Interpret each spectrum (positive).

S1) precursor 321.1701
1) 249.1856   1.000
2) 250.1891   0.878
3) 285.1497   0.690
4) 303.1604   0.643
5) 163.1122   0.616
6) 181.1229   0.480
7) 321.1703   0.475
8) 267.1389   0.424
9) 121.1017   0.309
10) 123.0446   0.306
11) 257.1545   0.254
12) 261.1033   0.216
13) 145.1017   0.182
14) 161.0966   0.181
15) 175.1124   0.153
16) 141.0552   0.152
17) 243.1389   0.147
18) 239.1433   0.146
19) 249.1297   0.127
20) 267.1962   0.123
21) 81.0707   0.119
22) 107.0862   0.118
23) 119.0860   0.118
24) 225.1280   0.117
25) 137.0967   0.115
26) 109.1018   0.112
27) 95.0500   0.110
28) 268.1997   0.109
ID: Ion C18H25O5+, likely [M+H]+ of C18H24O5; structure open. Eluted at 13.1 min.
Peak assignments: 81.0707 C6H9+; 95.0500 C6H7O+; 107.0862 C8H11+; 109.1018 C8H13+; 119.0860 C9H11+; 121.1017 C9H13+; 123.0446 C7H7O2+; 137.0967 C9H13O+; 141.0552 C7H9O3+; 145.1017 C11H13+; 161.0966 C11H13O+; 163.1122 C11H15O+; 175.1124 C12H15O+; 181.1229 C11H17O2+; 225.1280 C16H17O+ (C2H8O4 lost); 239.1433 C17H19O+ (CH6O4 lost); 243.1389 C16H19O2+ (C2H6O3 lost); 249.1297 C18H17O+ (H8O4 lost); 249.1856 C16H25O2+ (C2O3 lost); 257.1545 C17H21O2+ (CH2O2 + H2O lost); 267.1389 C18H19O2+ (3 H2O lost); 285.1497 C18H21O3+ (2 H2O lost); 303.1604 C18H23O4+ (H2O lost); 321.1703 C18H25O5+ precursor

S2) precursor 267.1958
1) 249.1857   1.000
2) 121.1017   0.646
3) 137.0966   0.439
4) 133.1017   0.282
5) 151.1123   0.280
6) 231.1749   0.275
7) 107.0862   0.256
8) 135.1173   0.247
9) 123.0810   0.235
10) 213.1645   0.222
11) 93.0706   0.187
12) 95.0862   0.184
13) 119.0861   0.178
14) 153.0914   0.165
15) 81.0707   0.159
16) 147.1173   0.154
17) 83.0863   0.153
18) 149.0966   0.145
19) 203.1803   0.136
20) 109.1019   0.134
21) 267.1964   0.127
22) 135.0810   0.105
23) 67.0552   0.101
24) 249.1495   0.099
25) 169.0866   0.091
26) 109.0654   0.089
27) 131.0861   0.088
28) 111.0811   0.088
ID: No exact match. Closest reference: FA 18:2;O3 ([M+H-2H2O]+ 293.2111), shifted by -26.0157 (-C2H2). That gives C16H27O3+. The link is tentative. Eluted at 13.0 min.
Peak assignments: 67.0552 C5H7+; 81.0707 C6H9+; 83.0863 C6H11+; 93.0706 C7H9+; 95.0862 C7H11+; 107.0862 C8H11+; 109.0654 C7H9O+; 109.1019 C8H13+; 111.0811 C7H11O+; 119.0861 C9H11+; 121.1017 C9H13+; 123.0810 C8H11O+; 131.0861 C10H11+; 133.1017 C10H13+; 135.0810 C9H11O+; 135.1173 C10H15+; 137.0966 C9H13O+; 147.1173 C11H15+; 149.0966 C10H13O+; 151.1123 C10H15O+; 203.1803 C15H23+ (CH2O2 + H2O lost); 213.1645 C16H21+ (3 H2O lost); 231.1749 C16H23O+ (2 H2O lost); 249.1857 C16H25O2+ (H2O lost); 267.1964 C16H27O3+ precursor

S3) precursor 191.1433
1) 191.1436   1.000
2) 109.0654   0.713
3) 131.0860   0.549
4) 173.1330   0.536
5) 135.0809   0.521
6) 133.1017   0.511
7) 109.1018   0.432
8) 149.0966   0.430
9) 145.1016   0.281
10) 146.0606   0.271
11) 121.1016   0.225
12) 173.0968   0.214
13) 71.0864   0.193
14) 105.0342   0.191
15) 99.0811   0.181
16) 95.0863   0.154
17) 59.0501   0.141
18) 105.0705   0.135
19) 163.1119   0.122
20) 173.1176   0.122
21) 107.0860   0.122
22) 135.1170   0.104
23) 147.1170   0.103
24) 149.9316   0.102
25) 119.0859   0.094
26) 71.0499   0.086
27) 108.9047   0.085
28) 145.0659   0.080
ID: The ion is C13H19O+. Eluted at 13.1 min.
Peak assignments: 59.0501 C3H7O+; 71.0499 C4H7O+; 71.0864 C5H11+; 95.0863 C7H11+ (C6H8O lost); 99.0811 C6H11O+ (C7H8 lost); 105.0342 C7H5O+ (C6H14 lost); 105.0705 C8H9+ (C5H10O lost); 107.0860 C8H11+ (C5H8O lost); 109.0654 C7H9O+ (C6H10 lost); 109.1018 C8H13+ (C5H6O lost); 119.0859 C9H11+ (C4H8O lost); 121.1016 C9H13+ (C4H6O lost); 131.0860 C10H11+ (C3H8O lost); 133.1017 C10H13+ (C3H6O lost); 135.0809 C9H11O+ (C4H8 lost); 135.1170 C10H15+ (C3H4O lost); 145.1016 C11H13+ (C2H6O lost); 147.1170 C11H15+ (C2H4O lost); 149.0966 C10H13O+ (C3H6 lost); 163.1119 C11H15O+ (C2H4 lost); 173.1330 C13H17+ (H2O lost); 191.1436 C13H19O+ precursor

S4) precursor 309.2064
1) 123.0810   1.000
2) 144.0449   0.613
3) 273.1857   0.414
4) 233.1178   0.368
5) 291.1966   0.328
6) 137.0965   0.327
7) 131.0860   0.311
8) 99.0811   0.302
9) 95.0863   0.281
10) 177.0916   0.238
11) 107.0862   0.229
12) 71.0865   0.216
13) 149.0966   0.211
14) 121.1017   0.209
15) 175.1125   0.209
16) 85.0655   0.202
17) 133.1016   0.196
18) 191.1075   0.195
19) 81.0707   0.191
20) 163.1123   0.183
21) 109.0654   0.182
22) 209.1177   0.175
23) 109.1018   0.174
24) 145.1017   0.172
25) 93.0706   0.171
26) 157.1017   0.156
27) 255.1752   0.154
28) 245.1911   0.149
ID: The ion is C18H29O4+. Eluted at 13.1 min.
Peak assignments: 71.0865 C5H11+; 81.0707 C6H9+; 85.0655 C5H9O+; 93.0706 C7H9+; 95.0863 C7H11+; 99.0811 C6H11O+; 107.0862 C8H11+; 109.0654 C7H9O+; 109.1018 C8H13+; 121.1017 C9H13+; 123.0810 C8H11O+; 131.0860 C10H11+; 133.1016 C10H13+; 137.0965 C9H13O+; 145.1017 C11H13+; 149.0966 C10H13O+; 157.1017 C12H13+; 163.1123 C11H15O+; 175.1125 C12H15O+; 177.0916 C11H13O2+; 191.1075 C12H15O2+; 209.1177 C12H17O3+; 245.1911 C17H25O+ (CH2O2 + H2O lost); 255.1752 C18H23O+ (3 H2O lost); 273.1857 C18H25O2+ (2 H2O lost); 291.1966 C18H27O3+ (H2O lost)

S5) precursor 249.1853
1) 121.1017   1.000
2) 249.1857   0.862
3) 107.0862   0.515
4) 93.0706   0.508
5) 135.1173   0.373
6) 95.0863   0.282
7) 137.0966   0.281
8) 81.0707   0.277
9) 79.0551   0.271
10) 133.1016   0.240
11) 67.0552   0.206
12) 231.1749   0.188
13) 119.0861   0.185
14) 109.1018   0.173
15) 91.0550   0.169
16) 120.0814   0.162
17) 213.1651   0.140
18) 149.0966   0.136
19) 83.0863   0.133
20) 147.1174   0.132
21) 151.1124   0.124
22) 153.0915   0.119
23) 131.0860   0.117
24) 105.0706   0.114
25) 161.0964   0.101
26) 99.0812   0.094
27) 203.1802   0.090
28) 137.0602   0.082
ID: The ion is best explained as C16H25O2+. Possibly an in-source product of S1. Eluted at 13.1 min.
Peak assignments: 67.0552 C5H7+; 79.0551 C6H7+; 81.0707 C6H9+; 83.0863 C6H11+; 91.0550 C7H7+; 93.0706 C7H9+; 95.0863 C7H11+; 99.0812 C6H11O+; 105.0706 C8H9+; 107.0862 C8H11+; 109.1018 C8H13+; 119.0861 C9H11+; 121.1017 C9H13+; 131.0860 C10H11+; 133.1016 C10H13+; 135.1173 C10H15+; 137.0602 C8H9O2+; 137.0966 C9H13O+; 147.1174 C11H15+; 149.0966 C10H13O+; 151.1124 C10H15O+ (C6H10O lost); 153.0915 C9H13O2+ (C7H12 lost); 161.0964 C11H13O+ (C5H12O lost); 203.1802 C15H23+ (CH2O2 lost); 213.1651 C16H21+ (2 H2O lost); 231.1749 C16H23O+ (H2O lost); 249.1857 C16H25O2+ precursor

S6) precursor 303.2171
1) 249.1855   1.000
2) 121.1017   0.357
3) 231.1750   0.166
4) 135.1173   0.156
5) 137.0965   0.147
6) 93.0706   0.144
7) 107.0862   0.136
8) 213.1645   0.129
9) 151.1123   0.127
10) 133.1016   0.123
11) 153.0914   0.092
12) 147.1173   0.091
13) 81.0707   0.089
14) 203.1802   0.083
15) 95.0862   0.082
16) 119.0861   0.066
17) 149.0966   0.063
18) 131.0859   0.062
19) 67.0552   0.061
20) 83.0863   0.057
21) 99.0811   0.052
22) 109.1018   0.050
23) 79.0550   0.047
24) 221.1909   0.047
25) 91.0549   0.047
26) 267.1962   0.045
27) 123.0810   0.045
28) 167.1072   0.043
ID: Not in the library, but it fragments like 13,14-dihydro Prostaglandin F1-alpha (CCCCCC(O)CCC1C(O)CC(O)C1CCCCCCC(=O)O) offset by -56.0626 = -C4H8. Likely C16H30O5, observed as [M+H]+. The formula is firmer than the structure. Eluted at 13.0 min.
Peak assignments: 67.0552 C5H7+; 79.0550 C6H7+; 81.0707 C6H9+; 83.0863 C6H11+; 91.0549 C7H7+; 93.0706 C7H9+; 95.0862 C7H11+; 99.0811 C6H11O+; 107.0862 C8H11+; 109.1018 C8H13+; 119.0861 C9H11+; 121.1017 C9H13+; 131.0859 C10H11+; 133.1016 C10H13+; 135.1173 C10H15+; 147.1173 C11H15+; 213.1645 C16H21+ (H10O5 lost); 231.1750 C16H23O+ (H8O4 lost); 249.1855 C16H25O2+ (3 H2O lost); 267.1962 C16H27O3+ (2 H2O lost)

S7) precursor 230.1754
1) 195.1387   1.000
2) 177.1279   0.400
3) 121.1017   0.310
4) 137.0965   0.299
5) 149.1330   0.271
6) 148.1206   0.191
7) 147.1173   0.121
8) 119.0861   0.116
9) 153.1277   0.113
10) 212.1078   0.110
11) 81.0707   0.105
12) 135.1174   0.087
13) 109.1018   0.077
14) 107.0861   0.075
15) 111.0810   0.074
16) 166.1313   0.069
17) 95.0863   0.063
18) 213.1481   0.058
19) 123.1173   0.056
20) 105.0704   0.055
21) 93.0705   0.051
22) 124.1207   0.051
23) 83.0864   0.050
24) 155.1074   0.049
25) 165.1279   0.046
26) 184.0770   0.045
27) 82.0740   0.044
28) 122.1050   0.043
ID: Ion C12H24NO3+, likely [M+NH4]+ of C12H20O3; structure open. Class: Lactones. Eluted at 13.1 min.
Peak assignments: 81.0707 C6H9+; 83.0864 C6H11+; 93.0705 C7H9+; 95.0863 C7H11+; 105.0704 C8H9+; 107.0861 C8H11+; 109.1018 C8H13+; 111.0810 C7H11O+; 119.0861 C9H11+; 121.1017 C9H13+; 123.1173 C9H15+; 135.1174 C10H15+ (C2H9NO3 lost); 137.0965 C9H13O+ (C3H11NO2 lost); 147.1173 C11H15+ (CH9NO3 lost); 149.1330 C11H17+ (CH7NO3 lost); 153.1277 C10H17O+ (C2H7NO2 lost); 155.1074 C9H15O2+ (C3H9NO lost); 165.1279 C11H17O+ (CH7NO2 lost); 177.1279 C12H17O+ (2 H2O + NH3 lost); 195.1387 C12H19O2+ (H2O + NH3 lost)

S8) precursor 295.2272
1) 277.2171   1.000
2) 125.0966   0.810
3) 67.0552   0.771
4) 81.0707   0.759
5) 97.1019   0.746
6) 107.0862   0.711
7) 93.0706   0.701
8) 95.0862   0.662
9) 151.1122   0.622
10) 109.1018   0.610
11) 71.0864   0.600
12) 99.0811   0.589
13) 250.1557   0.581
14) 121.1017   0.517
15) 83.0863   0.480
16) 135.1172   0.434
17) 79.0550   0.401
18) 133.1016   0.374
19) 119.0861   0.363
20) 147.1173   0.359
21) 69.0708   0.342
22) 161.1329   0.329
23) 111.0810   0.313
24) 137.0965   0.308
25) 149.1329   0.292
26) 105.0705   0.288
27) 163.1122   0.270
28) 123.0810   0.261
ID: The ion is C18H31O3+. Eluted at 13.1 min.
Peak assignments: 67.0552 C5H7+; 69.0708 C5H9+; 71.0864 C5H11+; 79.0550 C6H7+; 81.0707 C6H9+; 83.0863 C6H11+; 93.0706 C7H9+; 95.0862 C7H11+; 97.1019 C7H13+; 99.0811 C6H11O+; 105.0705 C8H9+; 107.0862 C8H11+; 109.1018 C8H13+; 111.0810 C7H11O+; 119.0861 C9H11+; 121.1017 C9H13+; 123.0810 C8H11O+; 125.0966 C8H13O+; 133.1016 C10H13+; 135.1172 C10H15+; 137.0965 C9H13O+; 147.1173 C11H15+; 149.1329 C11H17+; 151.1122 C10H15O+; 161.1329 C12H17+; 163.1122 C11H15O+; 277.2171 C18H29O2+ (H2O lost)

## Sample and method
Species: Mus musculus
MS platform: Q-Exactive
Preparation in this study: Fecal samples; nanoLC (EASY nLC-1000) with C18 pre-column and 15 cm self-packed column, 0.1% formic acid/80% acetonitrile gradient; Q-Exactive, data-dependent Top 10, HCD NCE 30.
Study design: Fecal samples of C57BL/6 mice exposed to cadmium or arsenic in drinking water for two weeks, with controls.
Material: feces
Time: 2 weeks exposure
Method: nanoLC Q-Exactive positive DDA
Strain: C57BL/6
Medium: drinking water
Data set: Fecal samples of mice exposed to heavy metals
